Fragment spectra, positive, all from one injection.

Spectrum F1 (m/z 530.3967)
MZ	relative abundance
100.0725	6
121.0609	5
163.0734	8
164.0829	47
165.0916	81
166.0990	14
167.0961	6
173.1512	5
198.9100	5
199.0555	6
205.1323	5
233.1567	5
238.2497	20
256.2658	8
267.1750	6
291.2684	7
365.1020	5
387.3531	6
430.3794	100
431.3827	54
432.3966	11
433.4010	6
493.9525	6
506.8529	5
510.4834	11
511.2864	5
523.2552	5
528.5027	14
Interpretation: Composition C34H53NNaO2+; not identified further. Another ion of the same compound would help confirm this. Confidence 0.91. Elutes at 555 s.
Fragment ions: 163.0734 = C8H12NaO2+; 164.0829 = C10H12O2+•; 165.0916 = C10H13O2+; 166.0990 = C10H14O2+•; 267.1750 = C19H23O+; 291.2684 = C20H35O+

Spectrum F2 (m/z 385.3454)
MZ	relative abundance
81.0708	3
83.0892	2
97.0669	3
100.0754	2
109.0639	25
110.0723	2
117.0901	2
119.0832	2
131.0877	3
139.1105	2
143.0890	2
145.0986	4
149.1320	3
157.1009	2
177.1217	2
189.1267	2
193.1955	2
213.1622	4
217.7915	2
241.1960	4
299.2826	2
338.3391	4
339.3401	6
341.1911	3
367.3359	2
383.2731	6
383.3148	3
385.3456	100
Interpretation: Composition C27H45O+; not identified further. Class: Steroids and steroid derivatives. Confidence 0.99. Elutes at 565 s.
Fragment ions: 81.0708 = C6H9+; 109.0639 = C7H9O+; 139.1105 = C9H15O+; 149.1320 = C11H17+; 157.1009 = C12H13+; 189.1267 = C13H17O+; 193.1955 = C14H25+; 213.1622 = C16H21+; 241.1960 = C18H25+; 367.3359 = C27H43+; 385.3456 = precursor

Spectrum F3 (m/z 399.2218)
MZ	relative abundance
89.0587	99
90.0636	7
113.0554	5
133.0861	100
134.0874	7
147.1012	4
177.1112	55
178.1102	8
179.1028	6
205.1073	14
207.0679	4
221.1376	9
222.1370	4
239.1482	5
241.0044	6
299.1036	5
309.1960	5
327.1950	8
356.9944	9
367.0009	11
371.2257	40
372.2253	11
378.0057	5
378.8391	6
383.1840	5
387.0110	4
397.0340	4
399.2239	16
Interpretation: Likely formula C17H34O10 ([M+H]+, ion C17H35O10+). Confidence 0.91. Elutes at 172 s.
Fragment ions: 89.0587 = C4H9O2+; 133.0861 = C6H13O3+; 147.1012 = C7H15O3+; 205.1073 = C9H17O5+; 221.1376 = C10H21O5+; 239.1482 = C10H23O6+; 371.2257 = C16H35O9+; 399.2239 = precursor
Candidates for C17H34O10 [M+H]+, with the chance of each: O=COCCOCCOCCOCCOCCOCCOCCOCCO (in silico) 0.18; O=C(O)CCOCCOCCOCCOCCOCCOCCOCCO 0.09; not listed 0.73

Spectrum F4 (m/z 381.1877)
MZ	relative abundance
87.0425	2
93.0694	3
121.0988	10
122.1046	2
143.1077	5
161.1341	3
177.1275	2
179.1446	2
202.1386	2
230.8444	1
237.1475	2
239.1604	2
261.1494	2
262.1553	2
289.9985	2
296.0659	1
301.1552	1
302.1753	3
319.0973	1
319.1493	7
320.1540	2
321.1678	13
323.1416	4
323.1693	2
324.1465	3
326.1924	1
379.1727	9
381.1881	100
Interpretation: Likely formula C18H30O7 ([M+Na]+, ion C18H30NaO7+). Confidence 0.92. Elutes at 283 s.
Fragment ions: 93.0694 = C7H9+; 177.1275 = C12H17O+; 237.1475 = C14H21O3+; 239.1604 = C12H24NaO3+; 261.1494 = C16H21O3+; 262.1553 = C16H22O3+•; 319.1493 = C16H24NaO5+; 381.1881 = precursor
Candidates for C18H30O7 [M+Na]+, with the chance of each: 2-[6-(2,4-diacetyloxybutyl)-3-methyloxan-2-yl]ethyl acetate, CC(=O)OCCC(CC1CCC(C)C(CCOC(C)=O)O1)OC(C)=O 0.15; not listed 0.85

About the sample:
Source: Homo sapiens
Instrument: maXis
Study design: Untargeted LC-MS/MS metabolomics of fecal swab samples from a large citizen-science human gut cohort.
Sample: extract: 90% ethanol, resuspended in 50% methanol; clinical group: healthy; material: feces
Dataset: AmericanGut3K dataset
Accession: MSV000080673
